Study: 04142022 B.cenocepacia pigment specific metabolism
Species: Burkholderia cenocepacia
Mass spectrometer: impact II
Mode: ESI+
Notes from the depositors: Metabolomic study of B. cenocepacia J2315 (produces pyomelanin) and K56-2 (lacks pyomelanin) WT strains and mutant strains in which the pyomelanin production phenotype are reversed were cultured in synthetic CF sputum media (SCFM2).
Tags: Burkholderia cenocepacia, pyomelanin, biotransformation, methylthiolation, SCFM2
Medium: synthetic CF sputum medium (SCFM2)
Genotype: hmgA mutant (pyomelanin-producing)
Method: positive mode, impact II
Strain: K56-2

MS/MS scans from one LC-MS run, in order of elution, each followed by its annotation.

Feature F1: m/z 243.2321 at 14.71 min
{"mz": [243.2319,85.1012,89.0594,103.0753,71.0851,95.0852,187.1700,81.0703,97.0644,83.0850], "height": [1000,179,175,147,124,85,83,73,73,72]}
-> Ion formula C15H31O2+; adduct and structure open. Class: Fatty Acyls.
Peak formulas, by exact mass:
  71.0851 C5H11+
  81.0703 C6H9+
  83.0850 C6H11+
  85.1012 C6H13+
  95.0852 C7H11+
  97.0644 C6H9O+
  103.0753 C5H11O2+
  187.1700 C11H23O2+
  243.2319 C15H31O2+ precursor

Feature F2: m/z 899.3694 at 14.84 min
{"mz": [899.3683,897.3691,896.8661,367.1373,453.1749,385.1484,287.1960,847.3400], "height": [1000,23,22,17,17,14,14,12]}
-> No confident match or formula.

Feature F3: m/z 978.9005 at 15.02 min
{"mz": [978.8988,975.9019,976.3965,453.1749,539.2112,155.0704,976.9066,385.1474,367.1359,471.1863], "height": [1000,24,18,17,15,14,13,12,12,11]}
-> Unknown.

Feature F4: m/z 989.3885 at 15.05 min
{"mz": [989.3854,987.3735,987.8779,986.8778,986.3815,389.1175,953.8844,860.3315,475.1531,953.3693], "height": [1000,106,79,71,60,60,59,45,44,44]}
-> Not annotated.

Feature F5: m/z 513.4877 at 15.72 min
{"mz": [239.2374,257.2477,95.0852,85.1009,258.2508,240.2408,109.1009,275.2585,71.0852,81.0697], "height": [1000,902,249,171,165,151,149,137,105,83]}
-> Ion formula C32H65O4+; adduct and structure open. Class: Fatty Acyls.
Peak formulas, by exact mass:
  71.0852 C5H11+
  81.0697 C6H9+
  85.1009 C6H13+
  95.0852 C7H11+
  109.1009 C8H13+
  239.2374 C16H31O+
  257.2477 C16H33O2+
  275.2585 C16H35O3+

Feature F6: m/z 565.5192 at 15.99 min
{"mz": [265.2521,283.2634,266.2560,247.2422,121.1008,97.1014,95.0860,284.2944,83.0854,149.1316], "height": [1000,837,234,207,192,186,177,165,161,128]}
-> Ion formula C36H69O4+; adduct and structure open. Class: Fatty Acyls.
Peak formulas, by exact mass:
  83.0854 C6H11+
  95.0860 C7H11+
  97.1014 C7H13+
  121.1008 C9H13+
  149.1316 C11H17+
  247.2422 C18H31+
  265.2521 C18H33O+
  283.2634 C18H35O2+

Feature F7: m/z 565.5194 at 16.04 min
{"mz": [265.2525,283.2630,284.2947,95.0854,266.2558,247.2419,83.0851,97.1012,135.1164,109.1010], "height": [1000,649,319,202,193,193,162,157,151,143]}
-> Ion formula C36H69O4+; adduct and structure open. Class: Fatty Acyls.
Peak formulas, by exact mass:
  83.0851 C6H11+
  95.0854 C7H11+
  97.1012 C7H13+
  109.1010 C8H13+
  135.1164 C10H15+
  247.2419 C18H31+
  265.2525 C18H33O+
  283.2630 C18H35O2+

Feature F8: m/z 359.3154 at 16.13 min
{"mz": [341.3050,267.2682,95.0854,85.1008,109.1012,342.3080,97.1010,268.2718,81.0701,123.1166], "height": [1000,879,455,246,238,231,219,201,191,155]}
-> [M+H]+ of C21H42O4. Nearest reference: MG 18:0; the fit is partial. Compound class: monoacylglycerol.
Peak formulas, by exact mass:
  81.0701 C6H9+
  85.1008 C6H13+
  95.0854 C7H11+
  97.1010 C7H13+
  109.1012 C8H13+
  123.1166 C9H15+
  267.2682 C18H35O+
  341.3050 C21H41O3+

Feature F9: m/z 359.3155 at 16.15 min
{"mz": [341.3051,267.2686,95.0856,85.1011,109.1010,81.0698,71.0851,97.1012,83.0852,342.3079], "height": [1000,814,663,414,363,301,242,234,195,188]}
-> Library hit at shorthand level: MG 18:0 | C21H42O4 | [M+H]+. (monoacylglycerol).
Peak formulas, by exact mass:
  71.0851 C5H11+
  81.0698 C6H9+
  83.0852 C6H11+
  85.1011 C6H13+
  95.0856 C7H11+
  97.1012 C7H13+
  109.1010 C8H13+
  267.2686 C18H35O+
  341.3051 C21H41O3+

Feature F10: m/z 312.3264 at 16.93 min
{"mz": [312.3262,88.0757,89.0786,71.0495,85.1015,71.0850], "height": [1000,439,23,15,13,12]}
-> Ion C20H42NO+, likely [M+H]+ of C20H41NO; structure open.
Candidates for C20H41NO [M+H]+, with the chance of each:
  N-hexadecylbutanamide, CCCCCCCCCCCCCCCCNC(=O)CCC 0.07
  N-hexadecyl-2-methylpropanamide, CCCCCCCCCCCCCCCCNC(=O)C(C)C 0.04
  not listed 0.89
Peak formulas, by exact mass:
  88.0757 C4H10NO+
  312.3262 C20H42NO+ precursor

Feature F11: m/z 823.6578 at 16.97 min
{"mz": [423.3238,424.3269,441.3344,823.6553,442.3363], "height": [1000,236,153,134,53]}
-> Ion formula C54H88NaO4+; adduct and structure open. Class: Steroids and steroid derivatives.
Peak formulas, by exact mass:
  423.3238 C27H44NaO2+
  441.3344 C27H46NaO3+
  823.6553 C54H88NaO4+ precursor

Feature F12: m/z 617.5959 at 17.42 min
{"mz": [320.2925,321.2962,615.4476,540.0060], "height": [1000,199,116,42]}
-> Ion formula C38H78N2NaO2+; adduct and structure open.
Peak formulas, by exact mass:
  320.2925 C19H39NNaO+

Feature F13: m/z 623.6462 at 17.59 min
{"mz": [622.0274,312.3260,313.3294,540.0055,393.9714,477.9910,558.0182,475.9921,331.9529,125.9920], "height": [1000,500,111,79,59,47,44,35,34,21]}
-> Unknown.

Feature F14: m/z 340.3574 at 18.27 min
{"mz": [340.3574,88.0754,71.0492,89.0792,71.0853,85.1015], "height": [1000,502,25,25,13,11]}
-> Ion C22H46NO+, likely [M+H]+ of C22H45NO; structure open.
Candidates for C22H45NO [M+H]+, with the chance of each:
  Docosanamide, CCCCCCCCCCCCCCCCCCCCCC(N)=O 0.12
  4-octadecylmorpholine, CCCCCCCCCCCCCCCCCCN1CCOCC1 0.06
  not listed 0.82
Peak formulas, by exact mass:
  71.0492 C4H7O+
  88.0754 C4H10NO+
  340.3574 C22H46NO+ precursor

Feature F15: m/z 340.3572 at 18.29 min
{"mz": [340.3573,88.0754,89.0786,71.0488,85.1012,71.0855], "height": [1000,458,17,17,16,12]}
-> Ion formula C22H46NO+; adduct and structure open.
Candidates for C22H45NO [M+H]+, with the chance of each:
  Docosanamide, CCCCCCCCCCCCCCCCCCCCCC(N)=O 0.16
  4-octadecylmorpholine, CCCCCCCCCCCCCCCCCCN1CCOCC1 0.05
  not listed 0.79
Peak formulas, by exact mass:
  88.0754 C4H10NO+
  340.3573 C22H46NO+ precursor

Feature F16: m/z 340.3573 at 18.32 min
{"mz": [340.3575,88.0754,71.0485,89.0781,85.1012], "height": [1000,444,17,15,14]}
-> Ion formula C22H46NO+; adduct and structure open.
Candidates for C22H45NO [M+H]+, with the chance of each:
  Docosanamide, CCCCCCCCCCCCCCCCCCCCCC(N)=O 0.14
  4-octadecylmorpholine, CCCCCCCCCCCCCCCCCCN1CCOCC1 0.05
  not listed 0.81
Peak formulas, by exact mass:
  88.0754 C4H10NO+
  340.3575 C22H46NO+ precursor

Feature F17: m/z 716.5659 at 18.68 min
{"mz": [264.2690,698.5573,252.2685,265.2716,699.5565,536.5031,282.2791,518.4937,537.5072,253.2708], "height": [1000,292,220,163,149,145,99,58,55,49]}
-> Tentative: HexCer 34:1;O3 (C40H77NO9, [M+H]+). Belongs to hexosylceramide.
Peak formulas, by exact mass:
  252.2685 C17H34N+
  264.2690 C18H34N+
  282.2791 C18H36NO+
  536.5031 C34H66NO3+
  698.5573 C40H76NO8+

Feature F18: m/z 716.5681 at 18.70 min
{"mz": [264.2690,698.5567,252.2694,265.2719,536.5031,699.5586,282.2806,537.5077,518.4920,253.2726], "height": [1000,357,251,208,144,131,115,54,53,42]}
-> Ion C40H78NO9+, likely [M+H]+ of C40H77NO9; structure open. Class: Sphingolipids.
Peak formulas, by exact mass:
  252.2694 C17H34N+
  264.2690 C18H34N+
  518.4920 C34H64NO2+
  536.5031 C34H66NO3+
  698.5567 C40H76NO8+

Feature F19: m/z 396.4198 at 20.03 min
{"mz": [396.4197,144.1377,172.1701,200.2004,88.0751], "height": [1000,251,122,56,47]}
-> Ion formula C26H54NO+; adduct and structure open.
Candidates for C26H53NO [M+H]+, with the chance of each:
  N-octadecyloctanamide, CCCCCCCCCCCCCCCCCCNC(=O)CCCCCCC 0.30
  2,3-dimethyl-N-octadecylhexanamide, CCCCCCCCCCCCCCCCCCNC(=O)C(C)C(C)CCC 0.13
  N-tetradecyldodecanamide, CCCCCCCCCCCCCCNC(=O)CCCCCCCCCCC 0.10
  N-docosyl-2-methylpropanamide, CCCCCCCCCCCCCCCCCCCCCCNC(=O)C(C)C 0.08
  N-hexadecyl-7,7-dimethyloctanamide, CCCCCCCCCCCCCCCCNC(=O)CCCCCC(C)(C)C 0.03
  not listed 0.36
Peak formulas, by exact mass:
  88.0751 C4H10NO+
  144.1377 C8H18NO+
  172.1701 C10H22NO+
  200.2004 C12H26NO+
  396.4197 C26H54NO+ precursor

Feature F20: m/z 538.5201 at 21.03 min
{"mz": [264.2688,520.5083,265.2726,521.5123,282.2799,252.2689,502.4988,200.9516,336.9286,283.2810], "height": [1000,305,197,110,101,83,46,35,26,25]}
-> ceramide; Cer 18:1;O2/16:0; C34H67NO3; [M+H]+.
Peak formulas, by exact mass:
  252.2689 C17H34N+
  264.2688 C18H34N+
  282.2799 C18H36NO+
  502.4988 C34H64NO+
  520.5083 C34H66NO2+

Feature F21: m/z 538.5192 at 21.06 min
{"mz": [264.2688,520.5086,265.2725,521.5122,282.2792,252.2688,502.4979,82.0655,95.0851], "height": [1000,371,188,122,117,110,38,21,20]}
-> Fragments are those of a ceramide. Mass fits Cer 18:1;O2/16:0, C34H67NO3, as [M+H]+. Double-bond positions are not determined.
Peak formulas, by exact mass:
  252.2688 C17H34N+
  264.2688 C18H34N+
  282.2792 C18H36NO+
  520.5086 C34H66NO2+

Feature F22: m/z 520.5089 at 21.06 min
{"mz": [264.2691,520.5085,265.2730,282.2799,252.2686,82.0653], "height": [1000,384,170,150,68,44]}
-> Ion formula C34H66NO2+; adduct and structure open. Class: Sphingolipids.
Peak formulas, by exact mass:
  82.0653 C5H8N+
  252.2686 C17H34N+
  264.2691 C18H34N+
  282.2799 C18H36NO+
  520.5085 C34H66NO2+ precursor

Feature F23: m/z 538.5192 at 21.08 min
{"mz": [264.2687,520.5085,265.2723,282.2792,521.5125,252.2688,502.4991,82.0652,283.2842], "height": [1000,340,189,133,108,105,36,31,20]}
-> Level 3: Cer 18:1;O2/16:0 | C34H67NO3 | [M+H]+.
Peak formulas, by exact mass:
  252.2688 C17H34N+
  264.2687 C18H34N+
  282.2792 C18H36NO+
  520.5085 C34H66NO2+

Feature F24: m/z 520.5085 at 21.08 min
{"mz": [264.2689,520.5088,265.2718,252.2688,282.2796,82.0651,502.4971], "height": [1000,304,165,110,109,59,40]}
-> Ion formula C34H66NO2+; adduct and structure open. Class: Sphingolipids.
Peak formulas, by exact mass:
  82.0651 C5H8N+
  252.2688 C17H34N+
  264.2689 C18H34N+
  282.2796 C18H36NO+
  502.4971 C34H64NO+
  520.5088 C34H66NO2+ precursor

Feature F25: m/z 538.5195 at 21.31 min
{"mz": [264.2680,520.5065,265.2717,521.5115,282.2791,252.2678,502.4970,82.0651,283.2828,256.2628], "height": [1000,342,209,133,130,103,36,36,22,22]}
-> Fragments are those of a ceramide. Mass fits Cer 18:1;O2/16:0, C34H67NO3, as [M+H]+. Double-bond positions are not determined.
Peak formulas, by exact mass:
  252.2678 C17H34N+
  264.2680 C18H34N+
  282.2791 C18H36NO+

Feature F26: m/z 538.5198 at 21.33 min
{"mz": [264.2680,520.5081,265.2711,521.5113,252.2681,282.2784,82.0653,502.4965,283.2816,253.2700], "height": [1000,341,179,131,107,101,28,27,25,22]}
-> [M+H]+ of Cer 18:1;O2/16:0, C34H67NO3 (rule-based lipid annotation). Double-bond positions are not determined.
Peak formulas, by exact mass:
  252.2681 C17H34N+
  264.2680 C18H34N+
  282.2784 C18H36NO+
  520.5081 C34H66NO2+

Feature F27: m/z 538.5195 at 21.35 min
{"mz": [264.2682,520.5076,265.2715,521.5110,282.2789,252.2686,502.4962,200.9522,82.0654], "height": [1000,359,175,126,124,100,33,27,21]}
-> ceramide; Cer 18:1;O2/16:0; C34H67NO3; [M+H]+. Double-bond positions are not determined.
Peak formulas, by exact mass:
  252.2686 C17H34N+
  264.2682 C18H34N+
  282.2789 C18H36NO+
  520.5076 C34H66NO2+

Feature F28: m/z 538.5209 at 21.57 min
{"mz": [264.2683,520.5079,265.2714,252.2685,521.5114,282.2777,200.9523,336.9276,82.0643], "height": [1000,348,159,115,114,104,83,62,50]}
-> Level 3: Cer 18:1;O2/16:0 | C34H67NO3 | [M+H]+.
Peak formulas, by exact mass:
  82.0643 C5H8N+
  252.2685 C17H34N+
  264.2683 C18H34N+
  520.5079 C34H66NO2+
